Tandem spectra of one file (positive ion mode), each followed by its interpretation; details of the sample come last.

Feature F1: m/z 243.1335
84.0452:158[C4H6NO+] 86.0960:579[C5H12N+] 113.0598:140[C6H9O2+] 132.1031:503[C6H14NO2+] 151.1154:116 155.9307:124 162.0971:120 178.1424:116 190.2164:128 197.1276:906[C10H17N2O2+ (CH2O2 lost)] 198.1340:205 209.1157:113 225.1181:195 243.1342:999[precursor]
C11H19N2O4+; most likely C11H18N2O4 as [M+H]+. No structure assigned. Estimated probability 0.92. Retention time: 2.3 min.
Chance of each structure for C11H18N2O4 [M+H]+: Pyroglutamylleucine, CC(C)CC(NC(=O)C1CCC(=O)N1)C(=O)O 29%; PyroglutamylIsoleucine, CCC(C)C(NC(=O)C1CCC(=O)N1)C(=O)O 6%; 2-[(5-oxopyrrolidine-2-carbonyl)amino]hexanoic acid, CCCCC(NC(=O)C1CCC(=O)N1)C(=O)O 4%; not listed 61%

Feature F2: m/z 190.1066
89.9413:79 113.9177:79 118.0863:146[C5H12NO2+ (C3H4O2 lost)] 119.9492:95 124.9157:91 137.0969:77 144.0160:79 144.1015:999[C7H14NO2+ (CH2O2 lost)] 145.0221:67 145.1016:122 168.9457:64 172.0954:236[C8H14NO3+ (H2O lost)] 177.1116:75 190.1046:235
Composition C8H16NO4+; not identified further. Estimated probability 0.97. Retention time: 2.2 min.

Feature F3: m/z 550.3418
110.0701:176[C5H8N3+] 133.0826:242 135.1095:176 151.0371:146 175.0962:154 177.1113:209 189.1137:413[C10H13N4+] 252.0642:156 293.1485:161 295.1630:216 297.1712:154 533.3168:999[C25H41N8O5+ (NH3 lost)] 534.3140:161[C24H40N9O5+ (CH4 lost)] 550.3405:725[precursor]
Level 4: C25H44N9O5+. Retention time: 2.7 min.

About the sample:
Organism: Homo sapiens
MS platform: maXis
Run details: clinical group: healthy; treatment: personal products resumed; material: skin swab, Foot; time: week 9; method: C18 positive ESI, maXis Q-TOF
Title: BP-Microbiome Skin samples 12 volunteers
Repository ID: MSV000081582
